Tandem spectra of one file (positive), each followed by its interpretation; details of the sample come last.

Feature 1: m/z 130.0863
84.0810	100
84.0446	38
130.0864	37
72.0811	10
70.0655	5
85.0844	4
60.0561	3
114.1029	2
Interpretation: Fragment formulas: 84.0810 C5H10N+, 84.0446 C4H6NO+. Ion formula C6H12NO2+; adduct and structure open. Eluted at 14 s.

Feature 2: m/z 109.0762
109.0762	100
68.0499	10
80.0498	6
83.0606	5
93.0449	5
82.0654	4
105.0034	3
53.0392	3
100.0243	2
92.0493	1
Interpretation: Fragment formulas: 93.0449 C5H5N2+, 83.0606 C4H7N2+, 82.0654 C5H8N+, 80.0498 C5H6N+, 68.0499 C4H6N+, 53.0392 C4H5+. Ion formula C6H9N2+; adduct and structure open. Eluted at 16 s.

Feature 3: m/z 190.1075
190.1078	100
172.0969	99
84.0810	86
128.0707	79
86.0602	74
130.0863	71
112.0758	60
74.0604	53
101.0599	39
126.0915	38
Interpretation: Main product ions: 172.0969 C8H14NO3+, 84.0810 C5H10N+. Ion formula C8H16NO4+; adduct and structure open. Eluted at 17 s.

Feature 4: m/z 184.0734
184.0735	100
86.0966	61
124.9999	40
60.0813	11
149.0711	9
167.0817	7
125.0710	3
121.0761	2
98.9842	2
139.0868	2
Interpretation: Putatively Phosphocholine (C5H15NO4P, [M]+): O(CC[N+](C)(C)C)P(=O)(O)O. Eluted at 18 s.

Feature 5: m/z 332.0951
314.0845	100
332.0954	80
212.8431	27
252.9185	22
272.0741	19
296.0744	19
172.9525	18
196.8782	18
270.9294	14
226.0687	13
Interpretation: Assigned ions: 314.0845 C11H17NNaO8+, 272.0741 C9H15NNaO7+, 226.0687 C8H13NNaO5+. Likely formula C11H19NO9 ([M+Na]+, ion C11H19NNaO9+). Eluted at 19 s.
Ranked candidates for C11H19NO9 [M+Na]+: N-acetylneuraminate, CC(=O)NC1C(O)CC(O)(C(=O)O)OC1C(O)C(O)CO, p=25%; CC(=O)N(O)C1C(O)CC(O)(C(=O)O)OC1CC(O)CO, p=7%; CC(=O)NC(O)(CC(=O)C(=O)O)CC(O)C(O)C(O)CO, p=5%; CC(=O)NC1C(O)CC(O)(C(=O)O)OC(C(O)CO)C1O, p=5%; other, p=58%

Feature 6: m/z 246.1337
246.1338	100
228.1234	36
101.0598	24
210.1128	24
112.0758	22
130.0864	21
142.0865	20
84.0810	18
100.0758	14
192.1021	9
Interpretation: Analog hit: castanospermine | OC1CN2CCC(O)C2C(O)C1O | [M+H]+ | delta +56.0262 | +C3H4O. So [M+H]+ of C11H19NO5. The scaffold is a hypothesis. Eluted at 19 s.

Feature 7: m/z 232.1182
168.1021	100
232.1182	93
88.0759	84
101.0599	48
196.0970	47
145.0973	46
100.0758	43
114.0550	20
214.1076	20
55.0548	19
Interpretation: Peaks explained: 196.0970 C10H14NO3+, 168.1021 C9H14NO2+, 114.0550 C5H8NO2+, 101.0599 C5H9O2+, 100.0758 C5H10NO+, 88.0759 C4H10NO+. Likely formula C10H17NO5 ([M+H]+, ion C10H18NO5+). Eluted at 20 s.

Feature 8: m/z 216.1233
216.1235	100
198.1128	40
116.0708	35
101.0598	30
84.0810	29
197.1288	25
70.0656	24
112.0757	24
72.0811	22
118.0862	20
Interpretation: Peaks explained: 198.1128 C10H16NO3+, 116.0708 C5H10NO2+, 112.0757 C6H10NO+, 101.0598 C5H9O2+, 84.0810 C5H10N+, 70.0656 C4H8N+. Likely formula C10H17NO4 ([M+H]+, ion C10H18NO4+). Likely class: Carboxylic acids and derivatives. Eluted at 20 s.

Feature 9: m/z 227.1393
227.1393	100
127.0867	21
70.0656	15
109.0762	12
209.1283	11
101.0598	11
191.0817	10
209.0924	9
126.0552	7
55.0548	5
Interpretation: Ion formula C11H19N2O3+; adduct and structure open. Eluted at 25 s.

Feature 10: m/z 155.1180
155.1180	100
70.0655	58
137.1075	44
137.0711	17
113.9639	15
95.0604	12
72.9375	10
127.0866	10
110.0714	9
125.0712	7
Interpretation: Fragment formulas: 137.1075 C8H13N2+, 95.0604 C5H7N2+, 70.0655 C4H8N+. Ion formula C8H15N2O+; adduct and structure open. Eluted at 25 s.

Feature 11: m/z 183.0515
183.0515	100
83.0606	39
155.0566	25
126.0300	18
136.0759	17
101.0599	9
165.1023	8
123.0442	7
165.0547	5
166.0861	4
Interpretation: Fragment formulas: 155.0566 C5H7N4O2+, 83.0606 C4H7N2+. Likely formula C6H6N4O3 ([M+H]+, ion C6H7N4O3+). Eluted at 25 s.
Ranked candidates for C6H6N4O3 [M+H]+: 1-methyluric acid, Cn1c(=O)[nH]c2[nH]c(=O)[nH]c2c1=O, p=17%; 3-methyl-4,9-dihydropurine-2,6,8-trione, CN1C(=O)NC(=O)C2=NC(=O)NC21, p=3%; other, p=80%

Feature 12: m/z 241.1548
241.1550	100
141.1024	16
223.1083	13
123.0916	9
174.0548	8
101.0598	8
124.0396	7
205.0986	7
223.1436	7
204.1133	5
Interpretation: Assigned ions: 141.1024 C7H13N2O+, 123.0916 C7H11N2+, 101.0598 C5H9O2+. Ion formula C12H21N2O3+; adduct and structure open. Eluted at 31 s.

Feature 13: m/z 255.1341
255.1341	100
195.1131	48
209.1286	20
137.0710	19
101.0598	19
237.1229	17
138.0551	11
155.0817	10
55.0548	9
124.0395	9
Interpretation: Peaks explained: 209.1286 C11H17N2O2+, 195.1131 C10H15N2O2+, 137.0710 C7H9N2O+, 101.0598 C5H9O2+. Ion formula C12H19N2O4+; adduct and structure open. Eluted at 33 s.

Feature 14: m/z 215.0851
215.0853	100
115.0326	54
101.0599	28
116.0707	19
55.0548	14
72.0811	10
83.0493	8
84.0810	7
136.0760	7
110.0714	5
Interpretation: Fragments: 116.0707 C5H10NO2+, 115.0326 C4H7N2S+, 101.0599 C5H9O2+, 55.0548 C4H7+. Likely formula C9H14N2O2S ([M+H]+, ion C9H15N2O2S+). Eluted at 34 s.

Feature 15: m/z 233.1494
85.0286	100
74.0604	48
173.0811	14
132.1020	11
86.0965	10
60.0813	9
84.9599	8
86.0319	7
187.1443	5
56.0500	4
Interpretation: Assigned ions: 173.0811 C8H13O4+, 132.1020 C6H14NO2+, 85.0286 C4H5O2+, 74.0604 C3H8NO+. Likely formula C10H20N2O4 ([M+H]+, ion C10H21N2O4+). Eluted at 37 s.

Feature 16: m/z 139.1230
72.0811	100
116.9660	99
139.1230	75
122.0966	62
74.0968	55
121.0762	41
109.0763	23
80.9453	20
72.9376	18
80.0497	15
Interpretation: Fragments: 122.0966 C8H12N+, 74.0968 C4H12N+, 72.0811 C4H10N+. Ion formula C8H15N2+; adduct and structure open. Eluted at 39 s.

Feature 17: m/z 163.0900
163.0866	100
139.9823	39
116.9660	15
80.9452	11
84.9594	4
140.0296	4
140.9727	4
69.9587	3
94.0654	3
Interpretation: Unassigned. Eluted at 92 s.

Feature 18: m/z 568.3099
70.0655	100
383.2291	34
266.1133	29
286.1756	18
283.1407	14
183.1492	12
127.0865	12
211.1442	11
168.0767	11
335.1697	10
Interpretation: Peaks explained: 383.2291 C18H31N4O5+, 266.1133 C12H16N3O4+, 70.0655 C4H8N+. Likely formula C25H41N7O8 ([M+H]+, ion C25H42N7O8+). Eluted at 135 s.

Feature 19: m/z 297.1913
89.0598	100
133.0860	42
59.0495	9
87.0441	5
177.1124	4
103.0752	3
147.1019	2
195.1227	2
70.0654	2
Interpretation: Assigned ions: 133.0860 C6H13O3+, 89.0598 C4H9O2+. Likely formula C13H28O7 ([M+H]+, ion C13H29O7+). Likely class: Organooxygen compounds. Eluted at 141 s.
Ranked candidates for C13H28O7 [M+H]+: hexaethylene glycol monomethyl ether, COCCOCCOCCOCCOCCOCCO, p=19%; CC(CO)OCCOCCOCCOCCOCCO (in silico), p=11%; OCCCOCCOCCOCCOCCOCCO, p=10%; CC(O)COCCOCCOCCOCCOCCO, p=9%; other, p=51%

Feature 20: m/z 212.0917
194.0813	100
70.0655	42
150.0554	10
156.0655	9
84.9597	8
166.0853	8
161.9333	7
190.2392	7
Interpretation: Fragments: 194.0813 C10H12NO3+, 70.0655 C4H8N+. Likely formula C10H13NO4 ([M+H]+, ion C10H14NO4+). Eluted at 146 s.

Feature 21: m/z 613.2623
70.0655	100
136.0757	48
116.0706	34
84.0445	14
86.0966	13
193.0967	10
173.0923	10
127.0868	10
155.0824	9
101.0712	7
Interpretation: Assigned ions: 136.0757 C8H10NO+, 70.0655 C4H8N+. Ion formula C29H37N6O9+; adduct and structure open. Eluted at 147 s.

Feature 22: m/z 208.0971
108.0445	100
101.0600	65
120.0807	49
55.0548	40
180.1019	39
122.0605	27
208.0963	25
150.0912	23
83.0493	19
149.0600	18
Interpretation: Fragment formulas: 120.0807 C8H10N+, 108.0445 C6H6NO+, 101.0600 C5H9O2+, 55.0548 C4H7+. Ion formula C11H14NO3+; adduct and structure open. Eluted at 155 s.
Ranked candidates: 5-[2-formyl-5-(hydroxymethyl)pyrrol-1-yl]pentanoic acid, O=Cc1ccc(CO)n1CCCCC(=O)O as [M+H-H2O]+ (in silico), p=6%; CC(C)C1C(=O)OCc2ccc(C=O)n21 as [M+H]+, p=6%; CC(CC(=O)O)Cn1c(C=O)ccc1CO as [M+H-H2O]+ (in silico), p=3%; other, p=85%

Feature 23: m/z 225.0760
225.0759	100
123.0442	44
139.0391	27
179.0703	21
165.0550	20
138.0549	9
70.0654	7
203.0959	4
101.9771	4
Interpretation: Fragments: 179.0703 C10H11O3+, 139.0391 C7H7O3+, 123.0442 C7H7O2+. Formula C11H12O5 ([M+H]+), rings plus double bonds: 6. No structure assigned. Eluted at 165 s.

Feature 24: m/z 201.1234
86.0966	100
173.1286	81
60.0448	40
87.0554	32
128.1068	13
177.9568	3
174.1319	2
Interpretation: Fragments: 173.1286 C8H17N2O2+, 86.0966 C5H12N+. Ion formula C9H17N2O3+; adduct and structure open. Eluted at 180 s.

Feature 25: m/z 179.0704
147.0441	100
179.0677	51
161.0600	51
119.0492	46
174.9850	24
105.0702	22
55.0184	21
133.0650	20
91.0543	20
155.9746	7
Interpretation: The precursor loses H2O (water) to 161.0600, CH4O (methanol) to 147.0441. Characteristic ions: 147.0441 coumaroyl acylium. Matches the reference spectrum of Coniferyl aldehyde. Formula C10H10O3, ion [M+H]+, structure COc1cc(C=CC=O)ccc1O. A positional isomer or stereoisomer could give the same spectrum. Eluted at 188 s.

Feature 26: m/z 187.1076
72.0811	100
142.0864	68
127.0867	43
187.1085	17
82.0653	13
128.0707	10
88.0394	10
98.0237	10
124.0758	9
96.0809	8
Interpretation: Fragments: 142.0864 C7H12NO2+, 72.0811 C4H10N+. Ion formula C8H15N2O3+; adduct and structure open. Eluted at 194 s.

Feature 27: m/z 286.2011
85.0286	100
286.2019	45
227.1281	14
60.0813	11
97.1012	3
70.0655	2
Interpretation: Fragments are those of a acylcarnitine. Mass fits CAR 8:1, C15H27NO4, as [M+H]+. Double-bond position and branching are not determined. Eluted at 205 s.

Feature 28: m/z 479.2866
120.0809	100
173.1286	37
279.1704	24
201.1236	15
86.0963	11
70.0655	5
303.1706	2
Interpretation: Likely formula C24H38N4O6 ([M+H]+, ion C24H39N4O6+). Eluted at 214 s.

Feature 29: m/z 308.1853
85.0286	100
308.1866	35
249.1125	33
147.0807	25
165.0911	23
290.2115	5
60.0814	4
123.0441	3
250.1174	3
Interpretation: Fragment formulas: 249.1125 C14H17O4+, 165.0911 C10H13O2+, 147.0807 C10H11O+, 85.0286 C4H5O2+. Ion formula C17H26NO4+; adduct and structure open. Eluted at 221 s.

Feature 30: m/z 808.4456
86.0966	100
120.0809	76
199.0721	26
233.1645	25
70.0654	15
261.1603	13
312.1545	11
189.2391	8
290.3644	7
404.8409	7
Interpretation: Main product ions: 233.1645 C14H21N2O+, 120.0809 C8H10N+, 86.0966 C5H12N+. Ion formula C38H62N7O12+; adduct and structure open. Likely class: Polypeptides. Eluted at 225 s.

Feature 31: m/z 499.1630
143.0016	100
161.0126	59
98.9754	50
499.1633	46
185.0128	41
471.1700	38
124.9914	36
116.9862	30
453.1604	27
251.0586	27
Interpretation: Unknown. Eluted at 334 s.

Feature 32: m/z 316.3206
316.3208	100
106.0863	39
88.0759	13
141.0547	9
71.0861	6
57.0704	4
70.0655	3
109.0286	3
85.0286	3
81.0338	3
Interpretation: Assigned ions: 71.0861 C5H11+, 57.0704 C4H9+. Ion formula C19H42NO2+; adduct and structure open. Eluted at 355 s.

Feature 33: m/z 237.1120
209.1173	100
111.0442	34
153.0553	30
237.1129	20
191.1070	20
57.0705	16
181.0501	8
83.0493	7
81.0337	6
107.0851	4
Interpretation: Main product ions: 209.1173 C12H17O3+, 191.1070 C12H15O2+, 181.0501 C9H9O4+, 153.0553 C8H9O3+, 111.0442 C6H7O2+, 57.0705 C4H9+. Ion formula C13H17O4+; adduct and structure open. Eluted at 361 s.

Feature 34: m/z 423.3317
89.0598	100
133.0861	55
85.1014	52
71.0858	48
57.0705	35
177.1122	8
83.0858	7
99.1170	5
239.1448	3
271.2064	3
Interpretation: Main product ions: 133.0861 C6H13O3+, 89.0598 C4H9O2+. Ion formula C22H47O7+; adduct and structure open. Eluted at 364 s.

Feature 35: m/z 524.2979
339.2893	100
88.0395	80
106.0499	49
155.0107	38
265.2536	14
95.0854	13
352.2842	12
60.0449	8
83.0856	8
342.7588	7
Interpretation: Main product ions: 339.2893 C21H39O3+, 88.0395 C3H6NO2+. Level 3: C24H46NO9P | [M+H]+ | LPS 18:1 or isomer. Eluted at 378 s.

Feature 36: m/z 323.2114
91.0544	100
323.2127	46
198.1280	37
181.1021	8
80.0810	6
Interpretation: Fragment formulas: 198.1280 C14H16N+, 181.1021 C14H13+, 91.0544 C7H7+. Likely formula C21H26N2O ([M+H]+, ion C21H27N2O+). Eluted at 381 s.
Ranked candidates for C21H26N2O [M+H]+: 3-Cyclohexyl-1,1-dibenzylurea, O=C(NC1CCCCC1)N(Cc1ccccc1)Cc1ccccc1, p=35%; other, p=65%

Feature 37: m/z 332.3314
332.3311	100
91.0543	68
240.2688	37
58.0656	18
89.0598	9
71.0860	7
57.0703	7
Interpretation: Peaks explained: 240.2688 C16H34N+, 91.0543 C7H7+, 71.0860 C5H11+, 58.0656 C3H8N+, 57.0703 C4H9+. Ion formula C23H42N+; adduct and structure open. Eluted at 419 s.

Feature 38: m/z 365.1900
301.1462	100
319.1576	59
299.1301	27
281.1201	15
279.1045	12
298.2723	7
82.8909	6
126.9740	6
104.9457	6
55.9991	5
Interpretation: Unassigned. Eluted at 451 s.

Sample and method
Species: Homo sapiens
Instrument: Q Exactive
Study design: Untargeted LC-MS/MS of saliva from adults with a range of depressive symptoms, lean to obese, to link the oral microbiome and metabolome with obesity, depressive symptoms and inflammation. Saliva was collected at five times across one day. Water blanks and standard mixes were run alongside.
Extract: 80% methanol
Time: waking
Material: saliva
Project: SEED - Saliva Dataset
Keywords: saliva, human, SEED
Repository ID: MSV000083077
